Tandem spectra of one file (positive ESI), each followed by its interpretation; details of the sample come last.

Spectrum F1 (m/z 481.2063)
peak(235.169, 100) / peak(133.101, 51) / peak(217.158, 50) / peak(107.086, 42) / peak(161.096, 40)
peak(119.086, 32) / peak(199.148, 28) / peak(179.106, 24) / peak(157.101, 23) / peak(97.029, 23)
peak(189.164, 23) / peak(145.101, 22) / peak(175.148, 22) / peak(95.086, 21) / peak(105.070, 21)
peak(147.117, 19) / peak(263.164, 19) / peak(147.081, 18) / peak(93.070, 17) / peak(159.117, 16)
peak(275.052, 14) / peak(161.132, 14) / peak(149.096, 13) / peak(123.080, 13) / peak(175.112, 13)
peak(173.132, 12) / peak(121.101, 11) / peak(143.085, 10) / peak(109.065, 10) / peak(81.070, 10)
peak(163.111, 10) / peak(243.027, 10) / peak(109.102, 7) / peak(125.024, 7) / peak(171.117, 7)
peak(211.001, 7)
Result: Best ion formula, uncertain: C24H33O10+. Retention 4.6 min.
Peak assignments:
  81.070 C6H9+
  93.070 C7H9+
  95.086 C7H11+
  97.029 C5H5O2+
  105.070 C8H9+
  107.086 C8H11+
  109.065 C7H9O+
  109.102 C8H13+
  119.086 C9H11+
  121.101 C9H13+
  123.080 C8H11O+
  125.024 C6H5O3+
  133.101 C10H13+
  143.085 C11H11+
  145.101 C11H13+
  147.081 C10H11O+
  147.117 C11H15+
  149.096 C10H13O+
  157.101 C12H13+
  159.117 C12H15+
  161.096 C11H13O+
  161.132 C12H17+
  163.111 C11H15O+
  171.117 C13H15+
  173.132 C13H17+
  175.112 C12H15O+
  175.148 C13H19+
  179.106 C11H15O2+
  189.164 C14H21+
  199.148 C15H19+
  217.158 C15H21O+
  235.169 C15H23O2+
  263.164 C16H23O3+

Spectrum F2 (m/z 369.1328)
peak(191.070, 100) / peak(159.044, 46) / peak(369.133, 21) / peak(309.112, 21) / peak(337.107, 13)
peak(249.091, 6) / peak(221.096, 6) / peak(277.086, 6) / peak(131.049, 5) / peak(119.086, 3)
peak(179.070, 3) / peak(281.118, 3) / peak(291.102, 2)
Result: Ion formula C21H21O6+; adduct and structure open. Retention 4.7 min.
Peak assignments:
  131.049 C9H7O+
  159.044 C10H7O2+
  191.070 C11H11O3+ (loss of C10H10O3)
  221.096 C16H13O+ (loss of C5H8O5)
  249.091 C17H13O2+ (loss of C4H8O4)
  277.086 C18H13O3+ (loss of C3H8O3)
  309.112 C19H17O4+ (loss of C2H4O2)
  337.107 C20H17O5+ (loss of CH4O)
  369.133 C21H21O6+ (precursor)

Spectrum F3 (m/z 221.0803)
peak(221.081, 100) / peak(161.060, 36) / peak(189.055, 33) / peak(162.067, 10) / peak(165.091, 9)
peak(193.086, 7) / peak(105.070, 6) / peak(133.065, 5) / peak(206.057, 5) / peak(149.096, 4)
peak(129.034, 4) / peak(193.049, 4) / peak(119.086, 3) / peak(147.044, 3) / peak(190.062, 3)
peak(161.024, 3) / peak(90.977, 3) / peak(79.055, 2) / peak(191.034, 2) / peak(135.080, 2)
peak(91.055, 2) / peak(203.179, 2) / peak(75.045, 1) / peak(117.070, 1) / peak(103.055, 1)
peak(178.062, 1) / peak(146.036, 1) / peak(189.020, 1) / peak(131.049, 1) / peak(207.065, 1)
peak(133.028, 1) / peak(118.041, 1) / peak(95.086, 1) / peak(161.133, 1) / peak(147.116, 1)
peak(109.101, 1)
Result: Ion formula C12H13O4+; adduct and structure open. Retention 4.7 min.
Peak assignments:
  79.055 C6H7+ (loss of C6H6O4)
  91.055 C7H7+ (loss of C5H6O4)
  105.070 C8H9+ (loss of C4H4O4)
  119.086 C9H11+ (loss of C3H2O4)
  129.034 C9H5O+ (loss of C3H8O3)
  133.065 C9H9O+ (loss of C3H4O3)
  135.080 C9H11O+ (loss of C3H2O3)
  147.044 C9H7O2+ (loss of C3H6O2)
  149.096 C10H13O+ (loss of C2O3)
  161.024 C9H5O3+ (loss of C3H8O)
  161.060 C10H9O2+ (loss of C2H4O2)
  162.067 C10H10O2+•
  165.091 C10H13O2+ (loss of C2O2)
  189.055 C11H9O3+ (loss of CH4O)
  191.034 C10H7O4+ (loss of C2H6)
  193.049 C10H9O4+ (loss of C2H4)
  193.086 C11H13O3+ (loss of CO)
  206.057 C11H10O4+•
  221.081 C12H13O4+ (precursor)

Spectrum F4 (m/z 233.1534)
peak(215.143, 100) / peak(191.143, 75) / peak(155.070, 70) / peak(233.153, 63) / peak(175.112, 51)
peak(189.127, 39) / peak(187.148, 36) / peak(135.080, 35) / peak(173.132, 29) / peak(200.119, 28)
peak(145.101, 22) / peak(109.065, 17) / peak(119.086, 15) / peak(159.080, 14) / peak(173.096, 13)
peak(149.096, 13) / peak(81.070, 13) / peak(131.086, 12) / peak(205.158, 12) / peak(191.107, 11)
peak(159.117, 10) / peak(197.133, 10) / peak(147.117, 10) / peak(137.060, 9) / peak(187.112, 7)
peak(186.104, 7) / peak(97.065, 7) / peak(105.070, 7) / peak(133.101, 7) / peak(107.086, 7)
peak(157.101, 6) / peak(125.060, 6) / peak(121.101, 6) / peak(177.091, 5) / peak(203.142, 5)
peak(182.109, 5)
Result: Ion formula C15H21O2+; adduct and structure open. Retention 4.8 min.
Peak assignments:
  81.070 C6H9+ (loss of C9H12O2)
  97.065 C6H9O+ (loss of C9H12O)
  105.070 C8H9+ (loss of C7H12O2)
  107.086 C8H11+ (loss of C7H10O2)
  109.065 C7H9O+ (loss of C8H12O)
  119.086 C9H11+ (loss of C6H10O2)
  121.101 C9H13+ (loss of C6H8O2)
  125.060 C7H9O2+ (loss of C8H12)
  131.086 C10H11+ (loss of C5H10O2)
  133.101 C10H13+ (loss of C5H8O2)
  135.080 C9H11O+ (loss of C6H10O)
  137.060 C8H9O2+ (loss of C7H12)
  145.101 C11H13+ (loss of C4H8O2)
  147.117 C11H15+ (loss of C4H6O2)
  149.096 C10H13O+ (loss of C5H8O)
  157.101 C12H13+ (loss of C3H8O2)
  159.080 C11H11O+ (loss of C4H10O)
  159.117 C12H15+ (loss of C3H6O2)
  173.096 C12H13O+ (loss of C3H8O)
  173.132 C13H17+ (loss of C2H4O2)
  175.112 C12H15O+ (loss of C3H6O)
  177.091 C11H13O2+ (loss of C4H8)
  187.112 C13H15O+ (loss of C2H6O)
  187.148 C14H19+ (loss of CH2O2)
  189.127 C13H17O+ (loss of C2H4O)
  191.107 C12H15O2+ (loss of C3H6)
  191.143 C13H19O+ (loss of C2H2O)
  197.133 C15H17+ (loss of 2 H2O)
  200.119 C14H16O+•
  203.142 C14H19O+ (loss of CH2O)
  205.158 C14H21O+ (loss of CO)
  215.143 C15H19O+ (loss of H2O)
  233.153 C15H21O2+ (precursor)

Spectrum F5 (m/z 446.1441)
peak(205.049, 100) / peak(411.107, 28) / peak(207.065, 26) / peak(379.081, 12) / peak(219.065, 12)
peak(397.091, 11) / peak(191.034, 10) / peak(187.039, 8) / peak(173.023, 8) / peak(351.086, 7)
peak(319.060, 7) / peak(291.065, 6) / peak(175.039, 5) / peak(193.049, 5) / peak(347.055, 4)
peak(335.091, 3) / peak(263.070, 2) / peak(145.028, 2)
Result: Ion formula C22H24NO9+; adduct and structure open. Retention 4.6 min.
Peak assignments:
  175.039 C10H7O3+
  187.039 C11H7O3+
  191.034 C10H7O4+
  193.049 C10H9O4+
  205.049 C11H9O4+
  207.065 C11H11O4+
  219.065 C12H11O4+
  319.060 C19H11O5+ (loss of C3H13NO4)
  351.086 C20H15O6+ (loss of C2H9NO3)
  379.081 C21H15O7+ (loss of CH9NO2)
  397.091 C21H17O8+ (loss of CH7NO)
  411.107 C22H19O8+ (loss of H2O + NH3)

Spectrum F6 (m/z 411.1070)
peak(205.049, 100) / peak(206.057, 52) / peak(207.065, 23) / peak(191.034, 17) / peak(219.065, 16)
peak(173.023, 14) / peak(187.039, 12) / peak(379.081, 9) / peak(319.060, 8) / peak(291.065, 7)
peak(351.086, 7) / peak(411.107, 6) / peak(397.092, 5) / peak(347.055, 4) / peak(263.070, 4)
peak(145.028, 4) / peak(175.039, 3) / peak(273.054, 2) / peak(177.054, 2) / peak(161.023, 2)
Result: Best ion formula, uncertain: C22H19O8+. Retention 4.6 min.
Peak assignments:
  187.039 C11H7O3+
  191.034 C10H7O4+
  205.049 C11H9O4+
  206.057 C11H10O4+•
  207.065 C11H11O4+
  219.065 C12H11O4+ (loss of C10H8O4)
  291.065 C18H11O4+ (loss of C4H8O4)
  319.060 C19H11O5+ (loss of C3H8O3)
  347.055 C20H11O6+ (loss of C2H8O2)
  351.086 C20H15O6+ (loss of C2H4O2)
  379.081 C21H15O7+ (loss of CH4O)
  397.092 C21H17O8+ (loss of CH2)
  411.107 C22H19O8+ (precursor)

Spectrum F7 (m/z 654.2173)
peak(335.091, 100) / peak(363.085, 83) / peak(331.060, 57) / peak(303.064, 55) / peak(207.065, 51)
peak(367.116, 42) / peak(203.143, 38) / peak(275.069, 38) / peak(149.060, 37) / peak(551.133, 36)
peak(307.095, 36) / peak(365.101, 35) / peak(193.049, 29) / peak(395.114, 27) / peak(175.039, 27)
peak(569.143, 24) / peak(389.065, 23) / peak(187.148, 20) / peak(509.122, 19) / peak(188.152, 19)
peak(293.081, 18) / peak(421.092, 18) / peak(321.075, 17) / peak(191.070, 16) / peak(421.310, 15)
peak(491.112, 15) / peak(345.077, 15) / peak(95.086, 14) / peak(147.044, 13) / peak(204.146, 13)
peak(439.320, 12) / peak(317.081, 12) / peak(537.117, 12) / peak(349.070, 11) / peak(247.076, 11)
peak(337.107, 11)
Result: Ion C33H36NO13+, likely [M+NH4]+ of C33H32O13; structure open. Retention 4.7 min.
Peak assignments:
  95.086 C7H11+
  147.044 C9H7O2+
  149.060 C9H9O2+
  175.039 C10H7O3+
  187.148 C14H19+
  191.070 C11H11O3+
  193.049 C10H9O4+
  203.143 C14H19O+
  207.065 C11H11O4+
  247.076 C17H11O2+
  293.081 C18H13O4+
  317.081 C20H13O4+
  321.075 C19H13O5+
  331.060 C20H11O5+
  335.091 C20H15O5+
  337.107 C20H17O5+
  345.077 C21H13O5+
  349.070 C20H13O6+
  365.101 C21H17O6+
  389.065 C22H13O7+
  395.114 C22H19O7+
  421.092 C23H17O8+
  491.112 C30H19O7+ (loss of C3H17NO6)
  509.122 C30H21O8+ (loss of C3H15NO5)
  551.133 C32H23O9+ (loss of CH13NO4)

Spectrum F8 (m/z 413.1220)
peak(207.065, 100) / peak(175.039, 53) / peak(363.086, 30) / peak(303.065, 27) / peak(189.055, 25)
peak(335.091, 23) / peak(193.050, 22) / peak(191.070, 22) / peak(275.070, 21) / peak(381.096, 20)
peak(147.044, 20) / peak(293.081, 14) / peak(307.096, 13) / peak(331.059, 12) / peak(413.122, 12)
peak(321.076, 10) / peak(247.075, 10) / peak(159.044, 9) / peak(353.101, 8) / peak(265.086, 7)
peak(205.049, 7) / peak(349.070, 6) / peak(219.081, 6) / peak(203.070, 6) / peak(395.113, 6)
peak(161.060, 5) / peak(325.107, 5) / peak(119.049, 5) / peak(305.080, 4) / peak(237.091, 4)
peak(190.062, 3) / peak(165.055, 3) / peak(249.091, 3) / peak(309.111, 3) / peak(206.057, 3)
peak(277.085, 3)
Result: Ion formula C22H21O8+; adduct and structure open. Retention 4.8 min.
Peak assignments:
  119.049 C8H7O+
  147.044 C9H7O2+
  159.044 C10H7O2+
  161.060 C10H9O2+
  175.039 C10H7O3+
  189.055 C11H9O3+
  191.070 C11H11O3+
  193.050 C10H9O4+
  203.070 C12H11O3+
  205.049 C11H9O4+
  207.065 C11H11O4+
  219.081 C16H11O+ (loss of C6H10O7)
  247.075 C17H11O2+ (loss of C5H10O6)
  265.086 C17H13O3+ (loss of C5H8O5)
  275.070 C18H11O3+ (loss of C4H10O5)
  293.081 C18H13O4+ (loss of C4H8O4)
  303.065 C19H11O4+ (loss of C3H10O4)
  305.080 C19H13O4+ (loss of C3H8O4)
  321.076 C19H13O5+ (loss of C3H8O3)
  325.107 C19H17O5+ (loss of C3H4O3)
  335.091 C20H15O5+ (loss of C2H6O3)
  353.101 C20H17O6+ (loss of C2H4O2)
  363.086 C21H15O6+ (loss of CH6O2)
  381.096 C21H17O7+ (loss of CH4O)
  395.113 C22H19O7+ (loss of H2O)
  413.122 C22H21O8+ (precursor)

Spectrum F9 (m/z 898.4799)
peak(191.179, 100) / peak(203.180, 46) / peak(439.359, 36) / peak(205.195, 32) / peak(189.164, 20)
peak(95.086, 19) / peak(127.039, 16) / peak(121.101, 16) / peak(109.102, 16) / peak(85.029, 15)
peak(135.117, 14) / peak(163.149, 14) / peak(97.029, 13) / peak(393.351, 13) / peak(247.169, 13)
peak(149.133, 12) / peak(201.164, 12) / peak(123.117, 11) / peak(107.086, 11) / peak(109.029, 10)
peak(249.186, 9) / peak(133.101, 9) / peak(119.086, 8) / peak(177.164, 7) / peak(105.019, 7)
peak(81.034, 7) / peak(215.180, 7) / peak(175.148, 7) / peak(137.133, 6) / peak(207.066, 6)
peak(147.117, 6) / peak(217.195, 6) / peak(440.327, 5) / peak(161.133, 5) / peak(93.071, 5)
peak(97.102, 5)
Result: Ion C45H72NO17+, likely [M+NH4]+ of C45H68O17; structure open. Class: Prenol lipids. Retention 4.6 min.
Peak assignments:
  81.034 C5H5O+
  85.029 C4H5O2+
  93.071 C7H9+
  95.086 C7H11+
  97.029 C5H5O2+
  97.102 C7H13+
  105.019 C3H5O4+
  107.086 C8H11+
  109.029 C6H5O2+
  109.102 C8H13+
  119.086 C9H11+
  121.101 C9H13+
  123.117 C9H15+
  127.039 C6H7O3+
  133.101 C10H13+
  135.117 C10H15+
  137.133 C10H17+
  147.117 C11H15+
  149.133 C11H17+
  161.133 C12H17+
  163.149 C12H19+
  175.148 C13H19+
  177.164 C13H21+
  189.164 C14H21+
  191.179 C14H23+
  201.164 C15H21+
  203.180 C15H23+
  205.195 C15H25+
  207.066 C11H11O4+
  215.180 C16H23+
  217.195 C16H25+
  247.169 C16H23O2+
  249.186 C16H25O2+
  393.351 C29H45+
  439.359 C30H47O2+

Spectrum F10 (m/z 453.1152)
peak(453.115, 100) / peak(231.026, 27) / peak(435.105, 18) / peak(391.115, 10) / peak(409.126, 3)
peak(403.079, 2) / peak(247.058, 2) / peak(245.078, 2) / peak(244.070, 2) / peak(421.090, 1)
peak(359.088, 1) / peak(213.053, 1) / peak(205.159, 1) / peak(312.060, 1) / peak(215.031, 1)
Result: Ion C22H22NaO9+, likely [M+Na]+ of C22H22O9; structure open. Retention 4.5 min.
Peak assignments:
  231.026 C10H8NaO5+
  245.078 C12H14NaO4+
  247.058 C11H12NaO5+
  391.115 C21H20NaO6+ (loss of CH2O3)
  409.126 C21H22NaO7+ (loss of CO2)
  421.090 C21H18NaO8+ (loss of CH4O)
  435.105 C22H20NaO8+ (loss of H2O)
  453.115 C22H22NaO9+ (precursor)

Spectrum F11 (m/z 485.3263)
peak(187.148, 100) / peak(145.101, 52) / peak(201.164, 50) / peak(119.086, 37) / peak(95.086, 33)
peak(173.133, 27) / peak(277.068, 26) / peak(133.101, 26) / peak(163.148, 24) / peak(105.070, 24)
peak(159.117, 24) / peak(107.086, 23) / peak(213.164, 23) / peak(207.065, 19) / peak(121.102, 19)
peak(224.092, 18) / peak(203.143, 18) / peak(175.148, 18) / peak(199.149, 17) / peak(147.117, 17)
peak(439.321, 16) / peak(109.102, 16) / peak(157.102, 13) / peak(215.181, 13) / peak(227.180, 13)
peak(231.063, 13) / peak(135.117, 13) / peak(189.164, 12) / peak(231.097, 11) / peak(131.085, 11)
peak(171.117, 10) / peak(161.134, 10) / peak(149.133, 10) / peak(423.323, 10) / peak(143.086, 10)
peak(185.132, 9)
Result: Ion formula C30H45O5+; adduct and structure open. Retention 4.6 min.
Peak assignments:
  95.086 C7H11+
  105.070 C8H9+
  107.086 C8H11+
  109.102 C8H13+
  119.086 C9H11+
  121.102 C9H13+
  131.085 C10H11+
  133.101 C10H13+
  135.117 C10H15+
  143.086 C11H11+
  145.101 C11H13+
  147.117 C11H15+
  149.133 C11H17+
  157.102 C12H13+
  159.117 C12H15+
  161.134 C12H17+
  163.148 C12H19+
  171.117 C13H15+
  173.133 C13H17+
  175.148 C13H19+
  185.132 C14H17+
  187.148 C14H19+
  189.164 C14H21+
  199.149 C15H19+
  201.164 C15H21+
  203.143 C14H19O+
  207.065 C11H11O4+
  213.164 C16H21+
  227.180 C17H23+
  439.321 C29H43O3+ (loss of CH2O2)

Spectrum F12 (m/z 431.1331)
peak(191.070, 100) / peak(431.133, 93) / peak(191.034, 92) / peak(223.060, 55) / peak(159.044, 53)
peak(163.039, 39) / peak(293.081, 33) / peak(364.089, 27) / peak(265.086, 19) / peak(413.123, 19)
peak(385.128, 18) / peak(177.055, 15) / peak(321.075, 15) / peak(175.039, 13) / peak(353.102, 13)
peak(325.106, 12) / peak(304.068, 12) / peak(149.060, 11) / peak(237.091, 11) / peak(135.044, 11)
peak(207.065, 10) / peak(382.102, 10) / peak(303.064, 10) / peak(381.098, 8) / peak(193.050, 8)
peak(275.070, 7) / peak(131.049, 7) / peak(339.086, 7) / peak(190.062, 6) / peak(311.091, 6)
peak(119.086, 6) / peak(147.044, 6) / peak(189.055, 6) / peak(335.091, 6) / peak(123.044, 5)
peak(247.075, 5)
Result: Ion formula C22H23O9+; adduct and structure open. Retention 4.5 min.
Peak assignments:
  119.086 C9H11+
  123.044 C7H7O2+
  131.049 C9H7O+
  135.044 C8H7O2+
  147.044 C9H7O2+
  149.060 C9H9O2+
  159.044 C10H7O2+
  163.039 C9H7O3+
  175.039 C10H7O3+
  177.055 C10H9O3+
  189.055 C11H9O3+
  191.034 C10H7O4+
  191.070 C11H11O3+
  193.050 C10H9O4+
  207.065 C11H11O4+
  223.060 C11H11O5+
  237.091 C16H13O2+ (loss of C6H10O7)
  247.075 C17H11O2+ (loss of C5H12O7)
  265.086 C17H13O3+ (loss of C5H10O6)
  293.081 C18H13O4+ (loss of C4H10O5)
  311.091 C18H15O5+ (loss of C4H8O4)
  335.091 C20H15O5+ (loss of C2H8O4)
  339.086 C19H15O6+ (loss of C3H8O3)
  353.102 C20H17O6+ (loss of C2H6O3)
  381.098 C21H17O7+ (loss of CH6O2)
  385.128 C21H21O7+ (loss of CH2O2)
  413.123 C22H21O8+ (loss of H2O)
  431.133 C22H23O9+ (precursor)

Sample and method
Species: Stachytarpheta cayennensis
Mass spectrometer: Q Exactive
Preparation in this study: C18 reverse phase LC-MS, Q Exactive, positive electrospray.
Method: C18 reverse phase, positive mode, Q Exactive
Latitude and longitude as deposited: 21.62 N, 158.02 W
Material: plant
Extract: methanol-water (4:1)
Data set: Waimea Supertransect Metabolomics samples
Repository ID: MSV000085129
